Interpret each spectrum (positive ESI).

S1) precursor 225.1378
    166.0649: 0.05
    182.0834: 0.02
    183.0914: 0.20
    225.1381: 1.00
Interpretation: Ion C15H17N2+, likely [M+H]+ of C15H16N2; structure open. (p = 0.99). tR 1.0 min. Energy setting: 25.
Peak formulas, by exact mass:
- 225.1381 precursor
- 183.0914 C12H11N2+
- 182.0834 C12H10N2+•
- 166.0649 C12H8N+

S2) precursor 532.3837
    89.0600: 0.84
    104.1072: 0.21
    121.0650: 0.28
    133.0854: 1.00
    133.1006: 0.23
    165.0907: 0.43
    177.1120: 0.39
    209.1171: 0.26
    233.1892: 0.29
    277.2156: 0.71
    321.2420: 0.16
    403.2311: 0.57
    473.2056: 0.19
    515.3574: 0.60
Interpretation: Ion formula C28H54NO8+; adduct and structure open. Likely class: Benzene and substituted derivatives. (p = 1.00). tR 1.4 min. Energy setting: 25.
Peak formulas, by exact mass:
- 515.3574 C28H51O8+
- 277.2156 C18H29O2+
- 233.1892 C16H25O+
- 209.1171 C12H17O3+
- 165.0907 C10H13O2+
- 133.1006 C10H13+
- 121.0650 C8H9O+

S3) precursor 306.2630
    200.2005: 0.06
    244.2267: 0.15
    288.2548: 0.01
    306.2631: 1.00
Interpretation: Ion C16H36NO4+, likely [M+H]+ of C16H35NO4; structure open. (p = 0.97). tR 0.9 min. Energy setting: 25.
Ranked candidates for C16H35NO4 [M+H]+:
- 2-[2-[2-(2-hydroxyethoxy)ethyl-octylamino]ethoxy]ethanol, CCCCCCCCN(CCOCCO)CCOCCO (26%)
- OCCCCCCCCCCN(CCO)CCOCCO (in silico) (10%)
- something else (64%)
Peak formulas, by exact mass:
- 306.2631 precursor
- 244.2267 C14H30NO2+
- 200.2005 C12H26NO+

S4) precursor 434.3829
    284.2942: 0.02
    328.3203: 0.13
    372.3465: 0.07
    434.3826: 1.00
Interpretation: Ion C24H52NO5+, likely [M+H]+ of C24H51NO5; structure open. Likely class: Organonitrogen compounds. (p = 0.95). tR 1.3 min. Energy setting: 25.
Ranked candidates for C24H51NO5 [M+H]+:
- CCCCCCCCCCCCCCN(CCOCCO)CCOCCOCCO (in silico) (21%)
- something else (79%)
Peak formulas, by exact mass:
- 434.3826 precursor
- 372.3465 C22H46NO3+
- 328.3203 C20H42NO2+
- 284.2942 C18H38NO+

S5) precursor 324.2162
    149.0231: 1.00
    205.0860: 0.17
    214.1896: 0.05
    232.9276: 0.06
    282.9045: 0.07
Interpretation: Ion formula C18H30NO4+; adduct and structure open. Likely class: Benzene and substituted derivatives. (p = 0.98). tR 1.4 min. Energy setting: 25.
Peak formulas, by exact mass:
- 149.0231 C8H5O3+

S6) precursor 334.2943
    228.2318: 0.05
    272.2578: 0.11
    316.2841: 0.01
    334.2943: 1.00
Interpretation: Ion C18H40NO4+, likely [M+H]+ of C18H39NO4; structure open. (p = 0.94). tR 0.9 min. Energy setting: 25.
Ranked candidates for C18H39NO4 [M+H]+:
- 2-[2-[decyl-[2-(2-hydroxyethoxy)ethyl]amino]ethoxy]ethanol, CCCCCCCCCCN(CCOCCO)CCOCCO (45%)
- OCCCCCCCCCCCCN(CCO)CCOCCO (in silico) (5%)
- something else (50%)
Peak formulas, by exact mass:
- 334.2943 precursor
- 316.2841 C18H38NO3+
- 272.2578 C16H34NO2+
- 228.2318 C14H30NO+

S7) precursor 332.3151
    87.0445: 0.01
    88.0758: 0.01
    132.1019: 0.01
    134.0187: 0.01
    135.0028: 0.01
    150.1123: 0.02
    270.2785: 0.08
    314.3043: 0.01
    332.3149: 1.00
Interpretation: Ion C19H42NO3+, likely [M+H]+ of C19H41NO3; structure open. (p = 0.81). tR 1.2 min. Energy setting: 25.
Ranked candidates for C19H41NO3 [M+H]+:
- CCCCCCCCCCCCCN(CCO)CCOCCO (in silico) (20%)
- something else (80%)
Peak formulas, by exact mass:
- 332.3149 precursor
- 270.2785 C17H36NO+
- 150.1123 C6H16NO3+
- 132.1019 C6H14NO2+
- 88.0758 C4H10NO+
- 87.0445 C4H7O2+

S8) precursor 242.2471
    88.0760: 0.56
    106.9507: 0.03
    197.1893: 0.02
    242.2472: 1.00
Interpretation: Ion formula C15H32NO+; adduct and structure open. May be an in-source fragment. (p = 1.00). tR 1.2 min. Energy setting: 25.
Peak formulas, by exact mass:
- 242.2472 precursor
- 197.1893 C13H25O+
- 88.0760 C4H10NO+

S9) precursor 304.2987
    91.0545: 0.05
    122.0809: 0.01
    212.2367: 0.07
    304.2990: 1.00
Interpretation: Ion formula C21H38N+; adduct and structure open. Likely class: Benzene and substituted derivatives. (p = 1.00). tR 1.2 min. Energy setting: 25.
Peak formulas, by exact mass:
- 304.2990 precursor
- 212.2367 C14H30N+
- 91.0545 C7H7+

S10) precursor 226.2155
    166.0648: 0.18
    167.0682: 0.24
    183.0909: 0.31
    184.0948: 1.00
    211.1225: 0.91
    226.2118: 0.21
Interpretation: Not annotated. tR 1.1 min. Energy setting: 25.

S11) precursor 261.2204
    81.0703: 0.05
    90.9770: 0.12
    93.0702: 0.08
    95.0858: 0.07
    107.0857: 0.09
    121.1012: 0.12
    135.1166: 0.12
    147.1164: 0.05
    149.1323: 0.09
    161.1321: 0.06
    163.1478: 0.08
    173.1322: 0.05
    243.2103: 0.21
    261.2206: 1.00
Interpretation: Ion formula C18H29O+; adduct and structure open. (p = 1.00). tR 1.2 min. Energy setting: 25.
Peak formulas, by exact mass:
- 261.2206 precursor
- 243.2103 C18H27+
- 173.1322 C13H17+
- 163.1478 C12H19+
- 161.1321 C12H17+
- 149.1323 C11H17+
- 147.1164 C11H15+
- 135.1166 C10H15+
- 121.1012 C9H13+
- 107.0857 C8H11+
- 95.0858 C7H11+
- 93.0702 C7H9+
- 81.0703 C6H9+

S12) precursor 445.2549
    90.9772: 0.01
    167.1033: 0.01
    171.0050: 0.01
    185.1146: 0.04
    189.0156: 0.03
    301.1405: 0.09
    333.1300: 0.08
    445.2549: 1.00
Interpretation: Ion C24H38NaO6+, likely [M+Na]+ of C24H38O6; structure open. (p = 0.99). tR 1.4 min. Energy setting: 25.
Peak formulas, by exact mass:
- 445.2549 precursor
- 301.1405 C16H22NaO4+
- 189.0156 C8H6NaO4+
- 185.1146 C8H18NaO3+

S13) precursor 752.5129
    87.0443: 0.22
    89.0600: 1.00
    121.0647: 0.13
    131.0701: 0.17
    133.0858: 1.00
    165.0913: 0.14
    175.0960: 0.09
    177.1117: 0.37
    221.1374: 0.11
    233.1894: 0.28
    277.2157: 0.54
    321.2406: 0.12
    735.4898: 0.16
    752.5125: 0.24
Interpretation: Ion C38H74NO13+, likely [M+NH4]+ of C38H70O13; structure open. (p = 0.97). tR 1.3 min. Energy setting: 25.
Ranked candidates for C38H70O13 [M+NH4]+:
- CC(C)(C)CC(C)(C)c1ccc(OCCOCCOCCOCCOCCOCCOCCOCCOCCOCCOCCOCCO)cc1 (48%)
- CCCCCCCCc1ccc(OCCOCCOCCOCCOCCOCCOCCOCCOCCOCCOCCOCCO)cc1 (12%)
- something else (40%)
Peak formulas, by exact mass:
- 752.5125 precursor
- 735.4898 C38H71O13+
- 277.2157 C18H29O2+
- 233.1894 C16H25O+
- 177.1117 C8H17O4+
- 175.0960 C8H15O4+
- 165.0913 C10H13O2+
- 133.0858 C6H13O3+
- 131.0701 C6H11O3+
- 121.0647 C8H9O+
- 89.0600 C4H9O2+
- 87.0443 C4H7O2+

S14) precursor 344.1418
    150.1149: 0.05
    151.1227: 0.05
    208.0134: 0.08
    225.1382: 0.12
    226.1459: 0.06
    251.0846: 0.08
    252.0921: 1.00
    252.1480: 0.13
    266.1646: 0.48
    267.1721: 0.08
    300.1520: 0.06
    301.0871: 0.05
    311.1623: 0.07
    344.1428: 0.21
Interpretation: C18H22N3O2S+ fits the precursor and fragments; [M+H]+ of C18H21N3O2S. Structure not assigned. tR 0.9 min. Energy setting: 25.
Peak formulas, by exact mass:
- 344.1428 precursor
- 266.1646 C17H20N3+
- 252.0921 C12H16N2O2S+•
- 251.0846 C12H15N2O2S+
- 225.1382 C15H17N2+
- 151.1227 C9H15N2+

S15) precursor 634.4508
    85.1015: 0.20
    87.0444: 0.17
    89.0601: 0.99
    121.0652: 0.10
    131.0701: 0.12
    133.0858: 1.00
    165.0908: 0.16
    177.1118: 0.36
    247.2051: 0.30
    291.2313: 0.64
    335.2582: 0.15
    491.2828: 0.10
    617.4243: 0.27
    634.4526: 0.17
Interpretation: Ion formula C33H64NO10+; adduct and structure open. Likely class: Phenol ethers. (p = 1.00). tR 1.5 min. Energy setting: 25.
Peak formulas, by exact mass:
- 634.4526 precursor
- 335.2582 C21H35O3+
- 291.2313 C19H31O2+
- 247.2051 C17H27O+
- 177.1118 C8H17O4+
- 165.0908 C10H13O2+
- 133.0858 C6H13O3+
- 131.0701 C6H11O3+
- 121.0652 C8H9O+
- 89.0601 C4H9O2+
- 87.0444 C4H7O2+
- 85.1015 C6H13+

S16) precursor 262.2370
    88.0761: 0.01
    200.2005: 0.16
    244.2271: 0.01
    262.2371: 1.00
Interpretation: Ion C14H32NO3+, likely [M+H]+ of C14H31NO3; structure open. Likely class: Organonitrogen compounds. (p = 0.99). tR 0.9 min. Energy setting: 25.
Ranked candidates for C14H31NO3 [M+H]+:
- 2-[2-(2-hydroxyethoxy)ethyl-octylamino]ethanol, CCCCCCCCN(CCO)CCOCCO (49%)
- something else (51%)
Peak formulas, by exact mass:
- 262.2371 precursor
- 244.2271 C14H30NO2+
- 200.2005 C12H26NO+
- 88.0761 C4H10NO+

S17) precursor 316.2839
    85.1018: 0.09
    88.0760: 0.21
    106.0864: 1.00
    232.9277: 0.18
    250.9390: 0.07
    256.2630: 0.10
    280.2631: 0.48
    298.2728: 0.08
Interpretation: Ion formula C18H38NO3+; adduct and structure open. (p = 0.99). tR 1.3 min. Energy setting: 25.
Peak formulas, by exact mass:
- 280.2631 C18H34NO+
- 256.2630 C16H34NO+
- 106.0864 C4H12NO2+
- 88.0760 C4H10NO+
- 85.1018 C6H13+

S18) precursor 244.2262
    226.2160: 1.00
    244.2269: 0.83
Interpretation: Ion formula C14H30NO2+; adduct and structure open. (p = 1.00). tR 1.1 min. Energy setting: 25.
Peak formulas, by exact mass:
- 244.2269 precursor
- 226.2160 C14H28NO+

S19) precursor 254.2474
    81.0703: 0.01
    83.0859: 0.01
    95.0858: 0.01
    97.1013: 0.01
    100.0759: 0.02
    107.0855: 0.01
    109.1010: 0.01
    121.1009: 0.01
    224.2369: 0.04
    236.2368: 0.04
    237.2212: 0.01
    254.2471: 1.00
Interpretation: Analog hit: SPB 17:1;O2 | [M+H-H2O]+ | delta -14.0157 | -CH2. That gives C16H32NO+. The scaffold is a hypothesis. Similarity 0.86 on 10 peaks. tR 1.3 min. Energy setting: 25.
Peak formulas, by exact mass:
- 254.2471 precursor
- 237.2212 C16H29O+
- 236.2368 C16H30N+
- 224.2369 C15H30N+
- 121.1009 C9H13+
- 109.1010 C8H13+
- 107.0855 C8H11+
- 97.1013 C7H13+
- 95.0858 C7H11+
- 83.0859 C6H11+
- 81.0703 C6H9+

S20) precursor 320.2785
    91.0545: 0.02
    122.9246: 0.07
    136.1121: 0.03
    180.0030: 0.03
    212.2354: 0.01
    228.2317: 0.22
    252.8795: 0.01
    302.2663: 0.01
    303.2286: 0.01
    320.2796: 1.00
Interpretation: Ion formula C17H38NO4+; adduct and structure open. (p = 0.91). tR 1.0 min. Energy setting: 25.
Ranked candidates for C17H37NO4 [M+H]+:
- 3-[2,3-dihydroxypropyl(undecyl)amino]propane-1,2-diol, CCCCCCCCCCCN(CC(O)CO)CC(O)CO (11%)
- 5-(dodecylamino)pentane-1,2,3,4-tetrol, CCCCCCCCCCCCNCC(O)C(O)C(O)CO (4%)
- something else (85%)
Peak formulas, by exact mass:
- 320.2796 precursor
- 228.2317 C14H30NO+
- 136.1121 C9H14N+
- 91.0545 C7H7+

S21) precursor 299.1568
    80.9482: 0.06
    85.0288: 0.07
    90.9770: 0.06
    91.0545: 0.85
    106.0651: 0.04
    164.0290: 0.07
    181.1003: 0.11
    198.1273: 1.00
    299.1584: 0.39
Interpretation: Ion formula C18H23N2S+; adduct and structure open. Likely class: Benzene and substituted derivatives. (p = 0.98). tR 1.2 min. Energy setting: 25.
Peak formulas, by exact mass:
- 299.1584 precursor
- 198.1273 C14H16N+
- 181.1003 C14H13+
- 106.0651 C7H8N+
- 91.0545 C7H7+

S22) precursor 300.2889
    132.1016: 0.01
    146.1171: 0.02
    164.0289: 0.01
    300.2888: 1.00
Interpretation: Ion formula C18H38NO2+; adduct and structure open. (p = 0.96). tR 1.1 min. Energy setting: 25.
Peak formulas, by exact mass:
- 300.2888 precursor
- 146.1171 C7H16NO2+
- 132.1016 C6H14NO2+

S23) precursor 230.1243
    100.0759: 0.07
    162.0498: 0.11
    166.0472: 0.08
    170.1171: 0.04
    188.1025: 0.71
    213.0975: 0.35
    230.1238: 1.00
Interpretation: Ion formula C8H16N5O3+; adduct and structure open. (p = 0.95). tR 0.8 min. Energy setting: 25.
Peak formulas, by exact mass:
- 230.1238 precursor
- 213.0975 C8H13N4O3+
- 188.1025 C7H14N3O3+
- 100.0759 C5H10NO+

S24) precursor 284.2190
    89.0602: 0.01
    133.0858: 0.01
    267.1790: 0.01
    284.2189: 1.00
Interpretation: Ion C14H31NNaO3+, likely [M+Na]+ of C14H31NO3; structure open. Likely class: Organonitrogen compounds. This ion alone may not settle the call. (p = 0.92). tR 0.9 min. Energy setting: 25.

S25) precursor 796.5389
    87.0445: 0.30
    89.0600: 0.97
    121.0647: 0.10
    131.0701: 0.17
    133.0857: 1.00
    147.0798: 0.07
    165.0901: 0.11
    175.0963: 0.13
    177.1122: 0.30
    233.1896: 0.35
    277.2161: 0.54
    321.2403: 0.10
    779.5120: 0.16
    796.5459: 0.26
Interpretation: Ion C40H78NO14+, likely [M+NH4]+ of C40H74O14; structure open. Likely class: Benzene and substituted derivatives. (p = 0.95). tR 1.3 min. Energy setting: 25.
Ranked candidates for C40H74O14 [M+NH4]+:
- Triton X-100.13, CC(C)(C)CC(C)(C)c1ccc(OCCOCCOCCOCCOCCOCCOCCOCCOCCOCCOCCOCCOCCO)cc1 (48%)
- CCCCCCCCc1ccc(OCCOCCOCCOCCOCCOCCOCCOCCOCCOCCOCCOCCOCCO)cc1 (15%)
- something else (37%)
Peak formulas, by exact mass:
- 796.5459 precursor
- 277.2161 C18H29O2+
- 233.1896 C16H25O+
- 177.1122 C8H17O4+
- 175.0963 C8H15O4+
- 147.0798 C10H11O+
- 133.0857 C6H13O3+
- 131.0701 C6H11O3+
- 121.0647 C8H9O+
- 89.0600 C4H9O2+
- 87.0445 C4H7O2+

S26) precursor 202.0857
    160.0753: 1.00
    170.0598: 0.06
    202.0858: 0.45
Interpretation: Ion formula C12H12NO2+; adduct and structure open. Likely class: Indoles and derivatives. May be an in-source fragment. (p = 1.00). tR 0.9 min. Energy setting: 25.
Peak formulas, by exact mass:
- 202.0858 precursor
- 170.0598 C11H8NO+
- 160.0753 C10H10NO+

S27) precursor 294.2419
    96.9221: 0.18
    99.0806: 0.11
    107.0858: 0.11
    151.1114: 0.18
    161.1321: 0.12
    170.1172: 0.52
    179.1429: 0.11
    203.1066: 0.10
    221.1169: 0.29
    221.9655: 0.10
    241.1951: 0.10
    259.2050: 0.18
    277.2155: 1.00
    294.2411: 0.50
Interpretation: Ion formula C18H32NO2+; adduct and structure open. (p = 0.98). tR 1.2 min. Energy setting: 25.
Peak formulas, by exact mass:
- 294.2411 precursor
- 277.2155 C18H29O2+
- 259.2050 C18H27O+
- 241.1951 C18H25+
- 179.1429 C12H19O+
- 170.1172 C9H16NO2+
- 161.1321 C12H17+
- 151.1114 C10H15O+
- 107.0858 C8H11+
- 99.0806 C6H11O+

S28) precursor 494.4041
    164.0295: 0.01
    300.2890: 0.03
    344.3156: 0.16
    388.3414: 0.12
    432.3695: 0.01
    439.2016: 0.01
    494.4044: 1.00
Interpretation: Ion C26H56NO7+, likely [M+H]+ of C26H55NO7; structure open. (p = 0.93). tR 1.1 min. Energy setting: 25.
Ranked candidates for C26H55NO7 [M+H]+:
- CCCCCCCCCCCCN(CCOCCOCCO)CCOCCOCCOCCO (in silico) (22%)
- something else (78%)
Peak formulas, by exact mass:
- 494.4044 precursor
- 432.3695 C24H50NO5+
- 388.3414 C22H46NO4+
- 344.3156 C20H42NO3+
- 300.2890 C18H38NO2+

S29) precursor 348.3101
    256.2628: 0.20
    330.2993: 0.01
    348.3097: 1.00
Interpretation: Ion formula C19H42NO4+; adduct and structure open. (p = 0.97). tR 1.0 min. Energy setting: 25.
Ranked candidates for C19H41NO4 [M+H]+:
- CCCCCCCCCCCCN(CCO)CCOCC(O)CO (in silico) (13%)
- something else (87%)
Peak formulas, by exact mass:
- 348.3097 precursor
- 256.2628 C16H34NO+

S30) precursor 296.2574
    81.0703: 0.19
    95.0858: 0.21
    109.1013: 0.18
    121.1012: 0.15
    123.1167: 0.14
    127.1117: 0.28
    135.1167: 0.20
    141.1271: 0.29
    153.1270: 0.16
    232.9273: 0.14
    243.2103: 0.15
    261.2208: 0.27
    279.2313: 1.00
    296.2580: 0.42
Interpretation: Ion formula C18H34NO2+; adduct and structure open. (p = 1.00). tR 1.3 min. Energy setting: 25.
Peak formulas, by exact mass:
- 296.2580 precursor
- 279.2313 C18H31O2+
- 261.2208 C18H29O+
- 243.2103 C18H27+
- 153.1270 C10H17O+
- 141.1271 C9H17O+
- 135.1167 C10H15+
- 127.1117 C8H15O+
- 123.1167 C9H15+
- 121.1012 C9H13+
- 109.1013 C8H13+
- 95.0858 C7H11+
- 81.0703 C6H9+

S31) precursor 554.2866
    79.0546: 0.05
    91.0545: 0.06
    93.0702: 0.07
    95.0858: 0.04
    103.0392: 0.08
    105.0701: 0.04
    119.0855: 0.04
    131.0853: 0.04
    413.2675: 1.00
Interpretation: Level 4: C28H36FN7O4 | [M+H]+. tR 1.5 min. Energy setting: 25.
Peak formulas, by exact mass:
- 131.0853 C10H11+
- 119.0855 C9H11+
- 103.0392 C4H7O3+
- 95.0858 C7H11+

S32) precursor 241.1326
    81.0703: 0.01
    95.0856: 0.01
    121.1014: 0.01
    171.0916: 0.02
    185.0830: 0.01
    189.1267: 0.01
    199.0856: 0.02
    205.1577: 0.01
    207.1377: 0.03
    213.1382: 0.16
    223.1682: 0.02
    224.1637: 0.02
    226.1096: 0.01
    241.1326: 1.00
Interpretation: Ion formula C15H17N2O+; adduct and structure open. (p = 0.91). tR 0.9 min. Energy setting: 25.
Peak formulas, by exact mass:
- 241.1326 precursor
- 213.1382 C14H17N2+
- 171.0916 C11H11N2+
- 121.1014 C9H13+
- 95.0856 C7H11+
- 81.0703 C6H9+

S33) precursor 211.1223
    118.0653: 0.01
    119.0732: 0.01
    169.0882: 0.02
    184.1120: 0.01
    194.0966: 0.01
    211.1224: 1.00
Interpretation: Ion formula C14H15N2+; adduct and structure open. (p = 0.99). tR 1.0 min. Energy setting: 25.
Peak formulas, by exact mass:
- 211.1224 precursor
- 194.0966 C14H12N+
- 184.1120 C13H14N+
- 169.0882 C12H11N+•
- 119.0732 C8H9N+•
- 118.0653 C8H8N+

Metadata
Species: Homo sapiens
Instrument: ABI Sciex 6600 TripleTOF
Study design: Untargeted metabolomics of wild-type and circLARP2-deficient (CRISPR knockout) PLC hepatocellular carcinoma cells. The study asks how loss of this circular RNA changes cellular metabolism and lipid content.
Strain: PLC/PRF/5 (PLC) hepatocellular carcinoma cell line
Material: Cultured cells
Genotype: circLARP2 knockout
Run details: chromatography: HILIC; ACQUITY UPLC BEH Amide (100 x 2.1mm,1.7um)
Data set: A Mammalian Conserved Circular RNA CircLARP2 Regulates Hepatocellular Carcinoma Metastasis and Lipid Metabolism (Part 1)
